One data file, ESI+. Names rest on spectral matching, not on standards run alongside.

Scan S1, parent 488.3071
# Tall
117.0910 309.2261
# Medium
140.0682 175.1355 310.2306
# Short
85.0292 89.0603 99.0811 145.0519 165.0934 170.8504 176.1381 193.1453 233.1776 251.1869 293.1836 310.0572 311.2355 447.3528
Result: Ion formula C21H46NO11+; adduct and structure open. (p = 0.99). Observed at 2.5 min.
Peak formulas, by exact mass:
  309.2261: C15H33O6+
  175.1355: C12H17N+•
  117.0910: C6H13O2+
  85.0292: C4H5O2+

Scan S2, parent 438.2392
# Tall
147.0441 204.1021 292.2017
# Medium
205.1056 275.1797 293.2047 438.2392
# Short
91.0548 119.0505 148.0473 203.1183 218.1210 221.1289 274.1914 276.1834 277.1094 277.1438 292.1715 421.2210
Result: [M+H]+, C25H31N3O4, O=C(C=Cc1ccc(O)cc1)NCCCCNCCCNC(=O)C=Cc1ccc(O)cc1, Dicoumaroyl Spermidine [level 2] A positional isomer or stereoisomer could give the same spectrum. (Benzenoids / Benzene and substituted derivatives). Observed at 2.5 min.
Peak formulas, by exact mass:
  438.2392: C25H32N3O4+ (precursor)
  292.2017: C16H26N3O2+
  275.1797: C21H23+
  274.1914: C16H24N3O+
  221.1289: C12H17N2O2+ from *NCCCNC(=O)C=Cc1ccc(O)cc1
  204.1021: C12H14NO2+ from *CCCNC(=O)C=Cc1ccc(O)cc1
  203.1183: C12H15N2O+
  147.0441: C9H7O2+ coumaroyl acylium

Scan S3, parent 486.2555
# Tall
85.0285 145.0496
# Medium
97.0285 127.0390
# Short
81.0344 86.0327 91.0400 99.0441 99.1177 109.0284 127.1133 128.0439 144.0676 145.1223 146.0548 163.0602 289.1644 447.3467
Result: Ion C20H40NO12+, likely [M+NH4]+ of C20H36O12; structure open. Likely class: Fatty Acyls. (p = 1.00). Observed at 2.7 min.
Peak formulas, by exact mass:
  289.1644: C14H25O6+
  163.0602: C6H11O5+
  145.1223: C8H17O2+
  145.0496: C6H9O4+
  127.0390: C6H7O3+
  109.0284: C6H5O2+
  99.0441: C5H7O2+
  97.0285: C5H5O2+
  91.0400: C3H7O3+
  85.0285: C4H5O2+

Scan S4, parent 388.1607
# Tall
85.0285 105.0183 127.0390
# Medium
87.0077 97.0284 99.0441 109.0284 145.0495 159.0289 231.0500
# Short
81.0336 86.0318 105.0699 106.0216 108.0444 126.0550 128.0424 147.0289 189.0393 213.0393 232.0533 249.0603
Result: Ion C17H26NO9+, likely [M+NH4]+ of C17H22O9; structure open. Likely class: Organooxygen compounds. (p = 0.99). Observed at 2.7 min.
Ranked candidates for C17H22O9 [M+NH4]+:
  O=C(O)CC(=O)OCC1OC(OCCc2ccccc2)C(O)C(O)C1O (in silico), p=0.15
  not listed, p=0.85
Peak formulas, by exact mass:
  249.0603: C9H13O8+
  231.0500: C9H11O7+
  213.0393: C9H9O6+
  189.0393: C7H9O6+
  159.0289: C6H7O5+
  147.0289: C5H7O5+
  145.0495: C6H9O4+
  127.0390: C6H7O3+
  109.0284: C6H5O2+
  105.0699: C8H9+
  105.0183: C3H5O4+
  99.0441: C5H7O2+
  97.0284: C5H5O2+
  87.0077: C3H3O3+
  85.0285: C4H5O2+
  81.0336: C5H5O+

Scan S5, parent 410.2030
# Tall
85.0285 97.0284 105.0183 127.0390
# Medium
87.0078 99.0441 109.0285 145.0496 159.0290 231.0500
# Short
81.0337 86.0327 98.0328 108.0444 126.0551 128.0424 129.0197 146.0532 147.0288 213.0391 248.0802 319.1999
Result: Ion C17H32NO10+, likely [M+NH4]+ of C17H28O10; structure open. (p = 0.91). Observed at 3.4 min.
Ranked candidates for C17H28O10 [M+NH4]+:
  CCCCCCCC(=O)OC1OC(COC(=O)CC(=O)O)C(O)C(O)C1O (in silico), p=0.19
  not listed, p=0.81
Peak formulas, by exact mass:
  213.0391: C9H9O6+
  159.0290: C6H7O5+
  147.0288: C5H7O5+
  145.0496: C6H9O4+
  127.0390: C6H7O3+
  109.0285: C6H5O2+
  105.0183: C3H5O4+
  99.0441: C5H7O2+
  97.0284: C5H5O2+
  87.0078: C3H3O3+
  85.0285: C4H5O2+
  81.0337: C5H5O+

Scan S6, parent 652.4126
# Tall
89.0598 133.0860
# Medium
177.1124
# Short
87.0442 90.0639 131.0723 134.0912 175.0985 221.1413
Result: [M+NH4]+ of C28H58O15. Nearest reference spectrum HO-PEG14-OH, OCCOCCOCCOCCOCCOCCOCCOCCOCCOCCOCCOCCOCCOCCO; the fit is partial, so an isomer is as likely. Observed at 2.5 min.
Peak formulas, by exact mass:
  177.1124: C8H17O4+
  133.0860: C6H13O3+
  89.0598: C4H9O2+
  87.0442: C4H7O2+

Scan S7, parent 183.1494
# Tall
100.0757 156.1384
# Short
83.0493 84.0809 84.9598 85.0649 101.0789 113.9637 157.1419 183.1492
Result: Ion C10H19N2O+, likely [M+H]+ of C10H18N2O; structure open. (p = 0.98). Observed at 2.9 min.
Peak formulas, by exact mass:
  183.1492: C10H19N2O+ (precursor)
  156.1384: C9H18NO+
  100.0757: C5H10NO+
  85.0649: C5H9O+
  83.0493: C5H7O+

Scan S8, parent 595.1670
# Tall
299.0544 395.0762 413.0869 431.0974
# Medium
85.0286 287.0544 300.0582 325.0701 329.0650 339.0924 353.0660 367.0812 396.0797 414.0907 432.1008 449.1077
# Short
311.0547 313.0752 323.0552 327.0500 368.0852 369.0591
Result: Ion formula C27H31O15+; adduct and structure open. (p = 1.00). Observed at 2.8 min.
Peak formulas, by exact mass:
  449.1077: C21H21O11+
  431.0974: C21H19O10+
  413.0869: C21H17O9+
  369.0591: C19H13O8+
  367.0812: C20H15O7+
  353.0660: C19H13O7+
  339.0924: C12H19O11+
  329.0650: C17H13O7+
  327.0500: C17H11O7+
  325.0701: C18H13O6+
  323.0552: C18H11O6+
  313.0752: C10H17O11+
  311.0547: C17H11O6+
  299.0544: C16H11O6+
  287.0544: C15H11O6+
  85.0286: C4H5O2+

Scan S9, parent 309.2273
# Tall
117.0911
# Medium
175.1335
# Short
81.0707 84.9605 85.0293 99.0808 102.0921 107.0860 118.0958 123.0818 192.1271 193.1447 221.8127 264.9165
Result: Ion C15H33O6+, likely [M+H]+ of C15H32O6; structure open. (p = 0.96). Observed at 2.8 min.
Ranked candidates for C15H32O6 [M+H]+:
  PPG (5), CC(O)COC(C)COC(C)COC(C)COC(C)CO, p=0.19
  OCCCOCCCOCCCOCCCOCCCO, p=0.10
  CC(O)COCC(C)OC(C)COCC(C)OC(C)CO, p=0.08
  CC(O)COC(C)COCC(C)OCC(C)OCC(C)O, p=0.05
  CC(O)COCC(C)OCC(C)OCC(C)OCC(C)O (in silico), p=0.03
  not listed, p=0.55
Peak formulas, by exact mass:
  175.1335: C9H19O3+
  117.0911: C6H13O2+
  81.0707: C6H9+

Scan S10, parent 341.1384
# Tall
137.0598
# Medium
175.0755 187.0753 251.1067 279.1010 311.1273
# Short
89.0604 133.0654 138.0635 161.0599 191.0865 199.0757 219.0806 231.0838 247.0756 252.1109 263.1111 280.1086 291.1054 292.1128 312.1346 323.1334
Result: Ion formula C20H21O5+; adduct and structure open. (p = 1.00). Observed at 2.6 min.
Peak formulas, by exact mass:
  311.1273: C19H19O4+
  279.1010: C18H15O3+
  251.1067: C17H15O2+
  247.0756: C17H11O2+
  219.0806: C16H11O+
  199.0757: C13H11O2+
  187.0753: C12H11O2+
  175.0755: C11H11O2+
  161.0599: C10H9O2+
  137.0598: C8H9O2+

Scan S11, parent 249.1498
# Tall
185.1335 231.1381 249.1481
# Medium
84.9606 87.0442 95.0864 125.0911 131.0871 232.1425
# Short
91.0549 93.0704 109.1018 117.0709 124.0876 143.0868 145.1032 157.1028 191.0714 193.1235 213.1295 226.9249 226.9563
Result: Ion formula C15H21O3+; adduct and structure open. Likely class: Prenol lipids. (p = 0.98). Observed at 3.3 min.
Ranked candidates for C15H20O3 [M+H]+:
  parthenolide, C=C1C(=O)OC2C1CCC(C)=CCCC1(C)OC21, p=0.26
  Santamarine, C=C1C(=O)OC2C1CCC1(C)C(O)CC=C(C)C21, p=0.08
  C=C1C(=O)OC2CC(C)(O)C3CCC(C)=CC3C12, p=0.04
  telekin, C=C1C(=O)OC2CC3(C)CCCC(=C)C3(O)CC12, p=0.04
  not listed, p=0.58
Peak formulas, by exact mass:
  249.1481: C15H21O3+ (precursor)
  231.1381: C15H19O2+
  193.1235: C12H17O2+
  191.0714: C11H11O3+
  185.1335: C14H17+
  117.0709: C9H9+
  109.1018: C8H13+
  95.0864: C7H11+
  93.0704: C7H9+
  91.0549: C7H7+
  87.0442: C4H7O2+

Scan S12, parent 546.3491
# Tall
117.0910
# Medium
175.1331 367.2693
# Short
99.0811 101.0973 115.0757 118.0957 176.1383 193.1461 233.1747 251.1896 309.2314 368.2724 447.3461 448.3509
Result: Ion C24H52NO12+, likely [M+NH4]+ of C24H48O12; structure open. (p = 0.96). Observed at 2.8 min.
Ranked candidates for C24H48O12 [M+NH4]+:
  CC(CO)OCC(C)OCC(C)OCC(C)OCC(C)OCC(C)OC1OC(CO)C(O)C(O)C1O (in silico), p=0.08
  CC(O)COC(C)COC(C)COC(C)COC(C)COC(C)COC1OC(CO)C(O)C(O)C1O (in silico), p=0.08
  not listed, p=0.84
Peak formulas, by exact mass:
  367.2693: C18H39O7+
  233.1747: C12H25O4+
  175.1331: C9H19O3+
  117.0910: C6H13O2+
  115.0757: C6H11O2+

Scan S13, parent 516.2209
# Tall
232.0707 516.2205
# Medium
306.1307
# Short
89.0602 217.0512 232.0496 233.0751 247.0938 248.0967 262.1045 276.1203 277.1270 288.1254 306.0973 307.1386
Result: Ion C25H35NNaO9+, likely [M+Na]+ of C25H35NO9; structure open. (p = 0.92). Observed at 2.8 min.
Ranked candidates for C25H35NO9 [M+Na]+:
  COc1cc(C(NCCO)C(CO)Oc2c(OC)cc(C=CCO)cc2OC)cc(OC)c1OC, p=0.44
  COc1cc(C(C(CO)Oc2c(OC)cc(C=CCO)cc2OC)N(C)CCO)cc(OC)c1O (in silico), p=0.04
  not listed, p=0.52
Peak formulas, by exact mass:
  516.2205: C25H35NNaO9+ (precursor)
  307.1386: C13H23O8+
  306.1307: C14H21NNaO5+
  276.1203: C13H19NNaO4+
  262.1045: C12H17NNaO4+
  247.0938: C12H16NaO4+
  232.0707: C11H13NaO4+•

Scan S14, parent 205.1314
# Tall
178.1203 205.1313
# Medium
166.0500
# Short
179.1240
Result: Ion formula C10H18N2NaO+; adduct and structure open. (p = 0.94). Observed at 2.9 min.
Peak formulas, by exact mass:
  205.1313: C10H18N2NaO+ (precursor)
  178.1203: C9H17NNaO+

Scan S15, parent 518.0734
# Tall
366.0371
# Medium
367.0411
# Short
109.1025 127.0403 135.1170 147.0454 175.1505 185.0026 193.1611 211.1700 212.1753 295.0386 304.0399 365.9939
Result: Unknown. Observed at 3.0 min.

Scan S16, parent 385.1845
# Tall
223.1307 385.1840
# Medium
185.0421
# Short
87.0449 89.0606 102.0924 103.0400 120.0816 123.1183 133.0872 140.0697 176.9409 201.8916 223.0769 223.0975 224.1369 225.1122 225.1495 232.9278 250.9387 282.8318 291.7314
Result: Ion C17H30NaO8+, likely [M+Na]+ of C17H30O8; structure open. (p = 0.96). Observed at 2.7 min.
Peak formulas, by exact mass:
  385.1840: C17H30NaO8+ (precursor)
  223.1307: C11H20NaO3+
  185.0421: C6H10NaO5+
  89.0606: C4H9O2+
  87.0449: C4H7O2+

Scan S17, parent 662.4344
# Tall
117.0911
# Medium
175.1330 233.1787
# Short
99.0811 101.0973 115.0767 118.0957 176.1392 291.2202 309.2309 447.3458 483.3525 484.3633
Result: Not annotated. Observed at 3.3 min.

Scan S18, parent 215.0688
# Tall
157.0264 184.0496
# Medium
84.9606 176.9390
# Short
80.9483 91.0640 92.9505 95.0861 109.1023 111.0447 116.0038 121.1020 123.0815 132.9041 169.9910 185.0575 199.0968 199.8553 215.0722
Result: Ion formula C11H12NaO3+; adduct and structure open. This ion alone may not settle the call. (p = 0.92). Observed at 3.2 min.
Peak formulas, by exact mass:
  185.0575: C10H10NaO2+
  184.0496: C10H9NaO2+•
  157.0264: C8H6NaO2+
  123.0815: C8H11O+
  111.0447: C6H7O2+
  95.0861: C7H11+

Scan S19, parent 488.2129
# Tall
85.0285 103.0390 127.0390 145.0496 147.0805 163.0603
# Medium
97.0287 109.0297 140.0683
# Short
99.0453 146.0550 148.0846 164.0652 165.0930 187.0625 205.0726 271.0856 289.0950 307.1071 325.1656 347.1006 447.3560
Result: Ion C22H34NO11+, likely [M+NH4]+ of C22H30O11; structure open. Likely class: Saccharolipids. (p = 0.97). Observed at 2.7 min.
Ranked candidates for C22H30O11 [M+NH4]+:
  C=CCc1ccc(OC2OC(COC(=O)CC(C)(O)CC(=O)O)C(O)C(O)C2O)c(OC)c1 (in silico), p=0.15
  not listed, p=0.85
Peak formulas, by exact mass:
  163.0603: C6H11O5+
  147.0805: C10H11O+
  145.0496: C6H9O4+
  127.0390: C6H7O3+
  103.0390: C4H7O3+
  97.0287: C5H5O2+
  85.0285: C4H5O2+

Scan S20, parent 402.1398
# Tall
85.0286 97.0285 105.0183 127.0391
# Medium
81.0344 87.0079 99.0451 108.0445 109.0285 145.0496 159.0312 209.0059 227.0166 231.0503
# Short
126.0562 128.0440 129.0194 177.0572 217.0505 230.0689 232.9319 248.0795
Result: Ion formula C17H24NO10+; adduct and structure open. (p = 0.96). Observed at 2.6 min.
Peak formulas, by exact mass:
  231.0503: C9H11O7+
  217.0505: C12H9O4+
  177.0572: C13H7N+•
  159.0312: C9H5NO2+•
  145.0496: C6H9O4+
  127.0391: C6H7O3+
  109.0285: C6H5O2+
  105.0183: C3H5O4+
  99.0451: C5H7O2+
  97.0285: C5H5O2+
  87.0079: C3H3O3+
  85.0286: C4H5O2+
  81.0344: C5H5O+

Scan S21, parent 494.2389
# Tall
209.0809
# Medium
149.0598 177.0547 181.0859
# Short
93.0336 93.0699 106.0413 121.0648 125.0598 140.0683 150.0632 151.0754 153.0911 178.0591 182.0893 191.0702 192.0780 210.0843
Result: Ion C25H36NO9+, likely [M+NH4]+ of C25H32O9; structure open. (p = 0.99). Observed at 2.8 min.
Ranked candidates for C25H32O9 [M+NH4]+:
  COc1cc(C(OC(C)=O)C(C)Oc2c(OC)cc(C=CCO)cc2OC)cc(OC)c1OC, p=0.12
  not listed, p=0.88
Peak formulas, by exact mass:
  209.0809: C11H13O4+
  181.0859: C10H13O3+
  177.0547: C10H9O3+
  153.0911: C9H13O2+
  149.0598: C9H9O2+
  125.0598: C7H9O2+
  121.0648: C8H9O+
  93.0336: C6H5O+

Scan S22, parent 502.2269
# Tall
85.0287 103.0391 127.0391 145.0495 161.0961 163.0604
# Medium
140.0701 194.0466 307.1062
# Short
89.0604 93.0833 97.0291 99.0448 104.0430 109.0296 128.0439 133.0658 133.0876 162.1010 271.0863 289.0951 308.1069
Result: Ion formula C23H36NO11+; adduct and structure open. (p = 0.96). Observed at 2.8 min.
Peak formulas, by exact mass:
  307.1062: C15H17NO6+•
  163.0604: C6H11O5+
  161.0961: C11H13O+
  145.0495: C6H9O4+
  133.0658: C9H9O+
  127.0391: C6H7O3+
  103.0391: C4H7O3+
  99.0448: C5H7O2+
  97.0291: C5H5O2+
  89.0604: C4H9O2+
  85.0287: C4H5O2+

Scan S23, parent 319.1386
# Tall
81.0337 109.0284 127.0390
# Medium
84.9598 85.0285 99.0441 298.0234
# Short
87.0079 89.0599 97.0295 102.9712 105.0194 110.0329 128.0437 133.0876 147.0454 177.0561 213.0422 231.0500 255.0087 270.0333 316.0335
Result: Ion formula C14H23O8+; adduct and structure open. (p = 1.00). Observed at 2.5 min.
Peak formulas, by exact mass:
  231.0500: C9H11O7+
  127.0390: C6H7O3+
  109.0284: C6H5O2+
  99.0441: C5H7O2+
  97.0295: C5H5O2+
  89.0599: C4H9O2+
  87.0079: C3H3O3+
  85.0285: C4H5O2+
  81.0337: C5H5O+

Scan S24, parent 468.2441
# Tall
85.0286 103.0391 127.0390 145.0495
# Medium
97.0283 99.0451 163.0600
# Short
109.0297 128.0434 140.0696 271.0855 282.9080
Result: Ion C20H38NO11+, likely [M+NH4]+ of C20H34O11; structure open. (p = 0.99). Observed at 3.4 min.
Peak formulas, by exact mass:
  163.0600: C6H11O5+
  145.0495: C6H9O4+
  127.0390: C6H7O3+
  103.0391: C4H7O3+
  99.0451: C5H7O2+
  97.0283: C5H5O2+
  85.0286: C4H5O2+

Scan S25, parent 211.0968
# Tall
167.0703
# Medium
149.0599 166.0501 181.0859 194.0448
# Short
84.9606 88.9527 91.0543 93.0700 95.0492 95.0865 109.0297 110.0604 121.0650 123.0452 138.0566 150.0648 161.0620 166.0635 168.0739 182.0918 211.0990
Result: Ion formula C11H15O4+; adduct and structure open. (p = 0.99). Observed at 2.5 min.
Peak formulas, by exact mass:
  211.0990: C11H15O4+ (precursor)
  181.0859: C10H13O3+
  167.0703: C9H11O3+
  149.0599: C9H9O2+
  121.0650: C8H9O+
  95.0865: C7H11+
  95.0492: C6H7O+
  93.0700: C7H9+
  91.0543: C7H7+

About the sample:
Organism: Zea mays with Bacillus subtilis
Acquired on: Q-Exactive
Preparation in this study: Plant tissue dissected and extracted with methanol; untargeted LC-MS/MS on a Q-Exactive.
Treatment: Bacillus subtilis inoculation
Extract: methanol
Material: corn plant tissue
Data set: Corn-Bacillus Interaction V
Tags: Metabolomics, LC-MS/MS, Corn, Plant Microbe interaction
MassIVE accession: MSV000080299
